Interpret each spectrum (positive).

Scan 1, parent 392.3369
    57.0704|245 C4H9+
    71.0859|211 C5H11+
    73.0287|1000 C3H5O2+
    85.1013|134 C6H13+
    89.0599|299
    91.9257|29
    133.0862|35
    149.0236|205
    151.0963|405 C6H15O4+
    179.0922|70 C7H15O5+
ID: Tentative composition C21H46NO5+. Retention time: 5.8 min.

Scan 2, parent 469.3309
    95.0855|562 C7H11+
    109.1011|460 C8H13+
    111.0804|1000
    119.0854|663 C9H11+
    145.1010|576 C11H13+
    159.1168|574 C12H15+
    173.1324|496 C13H17+
    187.1480|671 C14H19+
    189.1635|502 C14H21+
    201.1635|675 C15H21+
ID: Level 3: related to the [M+H-H2O]+ ion of Asiatic Acid, CC1CCC2(C(=O)O)CCC3(C)C(=CCC4C5(C)CC(O)C(O)C(C)(CO)C5CCC43C)C2C1C, with -H2 (-2.0157 Da). Ion formula C30H45O4+. The link is tentative. Retention time: 3.3 min.

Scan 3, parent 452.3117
    81.0698|155 C6H9+
    95.0854|177 C7H11+
    107.0854|240 C8H11+
    109.1011|107 C8H13+
    110.0710|405 C5H8N3+
    156.0769|303 C6H10N3O2+
    159.1168|188 C12H15+
    173.1328|170 C13H17+
    406.3072|235 C23H40N3O3+ loss of CH2O2
    452.3110|1000 C24H42N3O5+ precursor
ID: Tentative composition C24H42N3O5+. Retention time: 3.6 min.

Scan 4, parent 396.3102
    60.0812|159 C3H10N+
    69.0702|98 C5H9+
    81.0701|58 C6H9+
    85.0285|1000 C4H5O2+
    95.0855|68 C7H11+
    97.1012|50 C7H13+
    109.1009|45 C8H13+
    144.1019|52 C7H14NO2+
    379.3137|504
    396.3105|519 C23H42NO4+ precursor
ID: The ion is C23H42NO4+. Class: Fatty Acyls. Retention time: 5.0 min.

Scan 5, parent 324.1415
    81.0700|253 C6H9+
    95.0855|101 C7H11+
    115.0394|170 C5H7O3+
    123.0438|136 C7H7O2+
    123.1167|607 C9H15+
    155.0314|1000 C5H8NaO4+
    277.1404|714
    278.1439|62
    279.1201|49 C13H20NaO5+ loss of CH3NO
    324.1408|342 C14H23NNaO6+ precursor
ID: Likely formula C14H23NO6 ([M+Na]+, ion C14H23NNaO6+). Class: Fatty Acyls. Retention time: 4.9 min.

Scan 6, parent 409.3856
    57.0704|651 C4H9+
    69.0702|467 C5H9+
    81.0700|806 C6H9+
    95.0856|1000 C7H11+
    107.0857|365 C8H11+
    109.1013|774 C8H13+
    121.1014|414 C9H13+
    149.1324|446 C11H17+
    156.1384|375
    409.3849|529 C30H49+ precursor
ID: The ion is C30H49+. Retention time: 5.8 min.

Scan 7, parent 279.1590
    57.0704|95 C4H9+
    67.0546|67 C5H7+
    71.0857|71
    80.9479|64
    81.0701|90 C6H9+
    95.0853|92 C7H11+
    109.1011|52 C8H13+
    149.0233|1000 C8H5O3+
    150.0267|121
    167.0340|76 C8H7O4+
ID: C16H22O4, [M+H]+: Dibutyl phthalate or an isomer (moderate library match). CCCCOC(=O)c1ccccc1C(=O)OCCCC Could also be Diisobutyl phthalate (CC(C)COC(=O)c1ccccc1C(=O)OCC(C)C). Class: Benzenoids > Benzene and substituted derivatives. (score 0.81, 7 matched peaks). Retention time: 5.1 min.

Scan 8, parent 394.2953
    60.0812|214 C3H10N+
    67.0546|67 C5H7+
    81.0700|121 C6H9+
    85.0285|1000 C4H5O2+
    93.0698|136 C7H9+
    95.0856|102 C7H11+
    107.0852|92 C8H11+
    121.1013|89 C9H13+
    135.1169|66 C10H15+
    394.2956|605 C23H40NO4+ precursor
ID: The ion is C23H40NO4+. Class: Fatty Acyls. Retention time: 4.9 min.

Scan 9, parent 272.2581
    56.0500|94 C3H6N+
    67.0546|70 C5H7+
    69.0701|55 C5H9+
    81.0700|62 C6H9+
    83.0857|65 C6H11+
    95.0856|79 C7H11+
    224.2373|165 C15H30N+ loss of CH4O2
    236.2374|114 C16H30N+ loss of 2 H2O
    254.2475|1000 C16H32NO+ loss of H2O
    255.2510|212
ID: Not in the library, but it fragments like 1-(hydroxyamino)pentadecan-2-ol (CCCCCCCCCCCCCC(O)CNO) offset by +12.0000 = +C. That gives C16H33NO2 ([M+H]+). Treat the relationship as a lead only. Retention time: 4.6 min.

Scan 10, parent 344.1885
    71.0858|234 C5H11+
    95.0855|235 C7H11+
    133.0858|231
    144.1384|257 C8H18NO+
    155.1431|531 C10H19O+
    222.1853|1000 C14H24NO+
    223.1689|254 C14H23O2+
    239.1458|827 C14H23OS+
    240.1958|305 C14H26NO2+
    344.1892|571 C17H30NO4S+ precursor
ID: Likely formula C17H29NO4S ([M+H]+, ion C17H30NO4S+). Class: Carboxylic acids and derivatives. Retention time: 4.1 min.

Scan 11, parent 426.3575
    60.0812|116 C3H10N+
    81.0701|29
    83.0856|24
    85.0285|1000 C4H5O2+
    86.0318|38
    95.0856|36
    109.1011|36
    135.1169|25
    165.0911|85 C10H13O2+
    426.3578|401 C25H48NO4+ precursor
ID: The ion is C25H48NO4+. Class: Fatty Acyls. Retention time: 5.4 min.

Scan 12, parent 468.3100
    86.0965|205 C5H12N+
    95.0854|134 C7H11+
    104.1069|890 C5H14NO+
    109.1013|138 C8H13+
    149.1327|120 C11H17+
    161.1325|127 C12H17+
    184.0733|1000 C5H15NO4P+
    415.3206|311
    416.3244|100
    468.3093|200 C22H47NO7P+ precursor
ID: [M+H]+ of LPC 14:0, C22H46NO7P (rule-based lipid annotation). Retention time: 4.9 min.

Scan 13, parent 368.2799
    60.0812|129 C3H10N+
    81.0701|65 C6H9+
    85.0285|1000 C4H5O2+
    90.9766|23
    95.0854|57 C7H11+
    123.1167|45 C9H15+
    133.1010|42 C10H13+
    144.1017|38
    189.1638|58 C14H21+
    368.2799|460 C21H38NO4+ precursor
ID: The ion is C21H38NO4+. Class: Fatty Acyls. Retention time: 4.6 min.

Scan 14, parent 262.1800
    57.0704|72 C4H9+
    58.0656|178 C3H8N+
    59.0609|31
    124.0868|47
    138.1024|38
    155.9749|68
    189.0907|59 C12H13O2+ loss of C4H11N
    244.1188|40
    245.1540|31 C16H21O2+ loss of NH3
    262.1798|1000 C16H24NO2+ precursor
ID: Likely formula C16H23NO2 ([M+H]+, ion C16H24NO2+). Retention time: 7.7 min.

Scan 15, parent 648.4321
    71.0859|240 C5H11+
    85.1013|154 C6H13+
    87.0441|428 C4H7O2+
    89.0598|180 C4H9O2+
    103.0390|1000 C4H7O3+
    131.0702|140 C6H11O3+
    133.0861|170 C6H13O3+
    175.0969|110 C8H15O4+
    247.2057|118 C17H27O+
    291.2316|206 C19H31O2+
ID: Level 3: related to the [M+NH4]+ ion of Nonoxynol-9, CCCCCCCCCc1ccc(OCCOCCOCCOCCOCCOCCOCCOCCOCCO)cc1, with +O -H2 (+13.9793 Da). Likely C33H58O11, observed as [M+NH4]+. The formula is firmer than the structure. Retention time: 5.4 min.

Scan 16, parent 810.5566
    57.0703|145 C4H9+
    71.0858|324 C5H11+
    85.1012|207 C6H13+
    87.0441|308 C4H7O2+
    89.0598|1000 C4H9O2+
    131.0703|118 C6H11O3+
    133.0858|583 C6H13O3+
    135.0805|113 C9H11O+
    247.2057|190 C17H27O+
    291.2308|196 C19H31O2+
ID: Likely formula C41H76O14 ([M+NH4]+, ion C41H80NO14+). Class: Phenol ethers. Retention time: 5.4 min.
Chance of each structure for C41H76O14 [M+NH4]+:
CCCCCCCCCc1ccc(OCCOCCOCCOCCOCCOCCOCCOCCOCCOCCOCCOCCOCCO)cc1 (46%)
CCCCCCC(C)(C)c1ccc(OCCOCCOCCOCCOCCOCCOCCOCCOCCOCCOCCOCCOCCO)cc1 (7%)
CCC(C)CCC(CC)c1ccc(OCCOCCOCCOCCOCCOCCOCCOCCOCCOCCOCCOCCOCCO)cc1 (5%)
CCCCCC(C)(CC)c1ccc(OCCOCCOCCOCCOCCOCCOCCOCCOCCOCCOCCOCCOCCO)cc1 (4%)
none of these (38%)

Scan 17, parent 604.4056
    71.0858|243 C5H11+
    85.1012|144 C6H13+
    87.0441|692 C4H7O2+
    89.0598|177 C4H9O2+
    103.0389|1000 C4H7O3+
    121.0648|212 C8H9O+
    131.0701|175 C6H11O3+
    177.1271|330
    207.1016|143
    291.2313|167 C19H31O2+
ID: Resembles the [M+NH4]+ spectrum of Nonoxynol-9 (CCCCCCCCCc1ccc(OCCOCCOCCOCCOCCOCCOCCOCCOCCO)cc1, m/z 634.4525); the precursor differs by -C2H6. Ion C31H58NO10+, neutral C31H54O10. The link is tentative. Retention time: 5.4 min.

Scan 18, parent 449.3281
    107.0856|344 C8H11+
    145.1012|302 C11H13+
    159.1171|363 C12H15+
    253.1954|369
    255.2099|516 C19H27+
    271.2051|1000 C19H27O+
    273.2206|695 C19H29O+
    395.2943|670 C27H39O2+ loss of 3 H2O
    413.3042|647 C27H41O3+ loss of 2 H2O
    414.3086|291
ID: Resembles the [M+H-H2O]+ spectrum of 5beta-Bufol (CC(CCCC(C)(O)CO)C1CCC2C3C(O)CC4CC(O)CCC4(C)C3CC(O)C12C, m/z 435.3469); the precursor differs by +O -H2. Ion formula C27H45O5+. The link is tentative. Retention time: 3.9 min.

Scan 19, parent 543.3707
    83.0492|1000 C5H7O+
    107.0858|322 C8H11+
    119.0855|521 C9H11+
    121.1011|305 C9H13+
    159.1170|404 C12H15+
    161.1324|418 C12H17+
    173.1326|341 C13H17+
    187.1480|418 C14H19+
    201.1639|464 C15H21+
    405.3152|329
ID: Level 3: related to the [M+H]+ ion of 3-O-Acetyl-16alpha-hydroxytrametenolic acid, CC(=O)OC1CCC2(C)C3=C(CCC2C1(C)C)C1(C)CC(O)C(C(CCC=C(C)C)C(=O)O)C1(C)CC3, with +CO (+27.9949 Da). Formula C33H50O6, [M+H]+. The scaffold is a hypothesis. Retention time: 3.4 min.

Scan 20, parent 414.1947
    81.0700|53 C6H9+
    95.0856|52 C7H11+
    109.1010|101 C8H13+
    126.0219|429 C2H8NO3S+
    147.1168|48 C11H15+
    151.0753|1000 C9H11O2+
    152.0781|85
    191.1069|213 C12H15O2+
    271.1689|94 C18H23O2+
    289.1796|93 C18H25O3+
ID: Likely formula C20H31NO6S ([M+H]+, ion C20H32NO6S+). Retention time: 3.4 min.
Chance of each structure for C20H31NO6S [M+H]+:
Cc1c(O)cc2c(c1C)OC(C)(CCCC(C)C(=O)NCCS(=O)(=O)O)CC2 (in silico) (19%)
none of these (81%)

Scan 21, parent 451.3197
    81.0699|806 C6H9+
    95.0856|808 C7H11+
    109.1010|857 C8H13+
    119.0853|975 C9H11+
    145.1011|877 C11H13+
    159.1171|976 C12H15+
    173.1327|722 C13H17+
    189.1635|1000 C14H21+
    201.1638|885 C15H21+
    451.3200|758 C30H43O3+ precursor
ID: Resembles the [M+H-H2O]+ spectrum of 3-Hydroxy-11-ursen-28,13-olide (CC1CCC23CCC4(C)C5(C)CCC6C(C)(C)C(O)CCC6(C)C5C=CC4(OC2=O)C3C1C, m/z 437.3414); the precursor differs by +O -H2. Ion formula C30H43O3+. Most simply CH2 oxidized to a carbonyl, position undetermined. The scaffold is a hypothesis. Retention time: 3.3 min.

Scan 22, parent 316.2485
    60.0812|87 C3H10N+
    81.0698|39
    85.0285|1000 C4H5O2+
    95.0854|45 C7H11+
    159.0081|32
    257.1745|99 C14H25O4+ loss of C3H9N
    266.1406|116
    275.1456|81
    284.1516|138
    316.2480|394 C17H34NO4+ precursor
ID: Lipid: CAR 10:0 (C17H33NO4, [M+H]+). Retention time: 4.0 min.

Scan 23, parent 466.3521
    95.0854|137 C7H11+
    107.0853|121 C8H11+
    109.1011|148 C8H13+
    145.1015|170 C11H13+
    147.1166|136 C11H15+
    159.1167|164 C12H15+
    213.1640|141 C16H21+
    413.3050|1000 C27H41O3+ loss of 2 H2O + NH3
    414.3076|348
    431.3150|309 C27H43O4+ loss of H2O + NH3
ID: Likely formula C27H44O5 ([M+NH4]+, ion C27H48NO5+). Class: Steroids and steroid derivatives. Retention time: 3.8 min.
Chance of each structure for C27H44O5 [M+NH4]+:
CC(=CCCC(C)C1CCC2C3C(O)CC4CC(O)CCC4(C)C3CC(O)C12C)C(=O)O (12%)
CC(CCC(O)C(C)C(=O)O)C1CCC2C3C(O)C=C4CC(O)CCC4(C)C3CCC12C (7%)
none of these (81%)

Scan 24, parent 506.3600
    60.0813|95 C3H10N+
    71.0858|57 C5H11+
    86.0965|462 C5H12N+
    89.0598|73
    104.1069|1000 C5H14NO+
    124.9998|266 C2H6O4P+
    181.0260|187 C5H10O5P+
    184.0733|299 C5H15NO4P+
    240.0992|140 C8H19NO5P+
    506.3605|488 C26H53NO6P+ precursor
ID: [M+H]+ of LPC O-18:2, C26H52NO6P. Retention time: 5.3 min.

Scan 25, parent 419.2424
    81.0700|99 C6H9+
    93.0699|63 C7H9+
    95.0855|135 C7H11+
    107.0854|79 C8H11+
    109.1012|82 C8H13+
    123.1167|97 C9H15+
    197.0807|1000 C10H13O4+
    198.0841|101
    231.1014|92 C14H15O3+
    237.1117|69 C13H17O4+
ID: The ion is C24H35O6+. Class: Prenol lipids. Retention time: 5.3 min.

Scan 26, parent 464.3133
    81.0700|107 C6H9+
    84.0810|118 C5H10N+
    95.0854|186 C7H11+
    292.2993|1000 C20H38N+
    293.3025|265
    310.3096|666 C20H40NO+
    311.3129|166
    446.3018|323 C23H45NO5P+ loss of H2O
    447.3021|96
    464.3139|400 C23H47NO6P+ precursor
ID: Likely formula C23H46NO6P ([M+H]+, ion C23H47NO6P+). Class: Glycerophospholipids. Retention time: 5.3 min.
Chance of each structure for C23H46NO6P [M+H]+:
CCCCCC=CCC=CCCCCCCCCNCCOP(=O)(O)OCC(O)CO (in silico) (13%)
none of these (87%)

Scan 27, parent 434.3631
    81.0700|303 C6H9+
    95.0855|292 C7H11+
    135.1166|233 C10H15+
    161.1324|234 C12H17+
    175.1480|300 C13H19+
    215.1793|280 C16H23+
    243.2108|209 C18H27+
    357.2790|556 C24H37O2+ loss of C3H11NO
    399.3256|1000 C27H43O2+ loss of H2O + NH3
    400.3286|308
ID: The ion is C27H48NO3+. Class: Steroids and steroid derivatives. Retention time: 4.9 min.
Chance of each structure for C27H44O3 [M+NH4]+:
3-hydroxy-5-cholestenoic acid, CC(CCCC(C)C1CCC2C3CC=C4CC(O)CCC4(C)C3CCC12C)C(=O)O (30%)
none of these (70%)

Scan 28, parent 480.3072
    62.0604|292 C2H8NO+
    86.0966|343 C5H12N+
    95.0856|143 C7H11+
    104.1069|747 C5H14NO+
    124.9998|226 C2H6O4P+
    126.0216|152
    165.0908|180 C10H13O2+
    184.0731|280 C5H15NO4P+
    339.2893|1000 C21H39O3+
    340.2926|255
ID: The ion is C23H47NO7P+. Class: Glycerophospholipids. Retention time: 5.2 min.

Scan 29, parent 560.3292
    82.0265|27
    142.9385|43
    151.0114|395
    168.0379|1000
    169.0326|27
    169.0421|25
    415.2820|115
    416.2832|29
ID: Not annotated. Retention time: 4.9 min.

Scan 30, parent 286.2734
    56.0500|129 C3H6N+
    67.0545|69 C5H7+
    69.0701|89 C5H9+
    81.0701|91 C6H9+
    83.0857|65 C6H11+
    95.0857|91 C7H11+
    238.2530|143 C16H32N+ loss of CH4O2
    250.2530|116 C17H32N+ loss of 2 H2O
    268.2631|1000 C17H34NO+ loss of H2O
    269.2667|250
ID: Likely formula C17H35NO2 ([M+H]+, ion C17H36NO2+). Retention time: 4.8 min.

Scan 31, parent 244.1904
    81.0700|81 C6H9+
    83.0856|81 C6H11+
    95.0855|70 C7H11+
    107.0855|62 C8H11+
    121.1010|56 C9H13+
    163.1480|145 C12H19+ loss of CH7NO3
    180.1745|266 C12H22N+ loss of CH2O2 + H2O
    208.1696|58 C13H22NO+ loss of 2 H2O
    226.1801|1000 C13H24NO2+ loss of H2O
    227.1833|177
ID: Likely formula C13H25NO3 ([M+H]+, ion C13H26NO3+). Class: Fatty Acyls. Retention time: 3.7 min.
Chance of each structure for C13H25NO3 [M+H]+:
13-amino-13-oxotridecanoic acid, NC(=O)CCCCCCCCCCCC(=O)O (in silico) (21%)
none of these (79%)

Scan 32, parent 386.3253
    59.0496|148 C3H7O+
    69.0702|92 C5H9+
    81.0700|146 C6H9+
    85.0285|1000 C4H5O2+
    95.0854|148 C7H11+
    109.1012|116 C8H13+
    121.1010|99 C9H13+
    133.0646|360 C9H9O+
    165.0907|144 C10H13O2+
    386.3241|325 C22H44NO4+ precursor
ID: Lipid: CAR 15:0 (C22H43NO4, [M+H]+). Branching and the place of the chain on the backbone are not determined. Retention time: 5.2 min.

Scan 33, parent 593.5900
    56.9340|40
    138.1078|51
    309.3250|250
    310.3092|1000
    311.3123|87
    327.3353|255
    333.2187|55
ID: Unassigned. Retention time: 6.6 min.

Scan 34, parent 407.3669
    69.0702|708 C5H9+
    81.0700|969 C6H9+
    95.0856|1000 C7H11+
    109.1013|846 C8H13+
    121.1012|466 C9H13+
    123.1167|506 C9H15+
    137.1326|412 C10H17+
    149.1326|545 C11H17+
    161.1320|433 C12H17+
    407.3672|963 C30H47+ precursor
ID: The ion is C30H47+. Retention time: 5.8 min.

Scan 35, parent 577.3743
    109.1011|339 C8H13+
    121.1009|339 C9H13+
    135.1166|359 C10H15+
    191.1792|759 C14H23+
    203.1792|522 C15H23+
    231.1377|1000 C15H19O2+
    421.3101|362
    439.3203|566 C29H43O3+
    467.3149|888 C30H43O4+
    468.3192|302
ID: Likely formula C33H52O8 ([M+H]+, ion C33H53O8+). Class: Prenol lipids. Retention time: 4.3 min.

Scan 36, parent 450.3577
    69.0701|157 C5H9+
    81.0701|196 C6H9+
    85.0285|172 C4H5O2+
    95.0855|191 C7H11+
    109.1010|134 C8H13+
    119.0854|474 C9H11+
    137.0597|1000 C8H9O2+
    177.0908|308 C11H13O2+
    191.1065|201 C12H15O2+
    450.3581|257 C27H48NO4+ precursor
ID: Tentative composition C27H48NO4+. Retention time: 5.2 min.

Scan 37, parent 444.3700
    60.0812|158 C3H10N+
    85.0285|1000 C4H5O2+
    86.0317|40
    95.0856|89 C7H11+
    107.0859|41 C8H11+
    109.1012|64 C8H13+
    121.1010|42 C9H13+
    149.0961|161 C10H13O+
    425.3434|41
    444.3677|517 C25H50NO5+ precursor
ID: CAR 18:0;O, C25H49NO5, [M+H]+; acylcarnitine by its class-specific fragments. Retention time: 4.9 min.

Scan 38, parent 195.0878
    58.0656|254 C3H8N+
    89.0598|562
    135.0446|604
    135.0660|404 C6H7N4+ loss of C2H4O2
    135.0914|319
    136.0506|270
    136.0868|1000 C7H10N3+ loss of CHNO2
    152.0817|356 C7H10N3O+ loss of HNCO
    153.0771|361 C6H9N4O+ loss of C2H2O
    195.0881|347 C8H11N4O2+ precursor
ID: Likely formula C8H10N4O2 ([M+H]+, ion C8H11N4O2+). Retention time: 7.2 min.
Chance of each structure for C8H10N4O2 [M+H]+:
CC(=O)Nc1cc(NC(C)=O)ncn1 (10%)
none of these (90%)

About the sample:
Source: Mus musculus
Instrument: Q Exactive
Preparation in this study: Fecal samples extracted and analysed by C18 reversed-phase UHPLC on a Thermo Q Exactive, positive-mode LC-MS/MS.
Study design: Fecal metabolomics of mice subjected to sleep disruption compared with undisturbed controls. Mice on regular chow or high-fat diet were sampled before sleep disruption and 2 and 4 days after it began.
Sample: treatment: control (no sleep disruption); medium: high-fat diet; time: before sleep disruption; strain: C57BL/6N; latitude and longitude as deposited: 42.06 N, 87.67 W; method: C18 RP UHPLC, Q Exactive, positive mode; material: feces
Title: ONR MouseStudy
MassIVE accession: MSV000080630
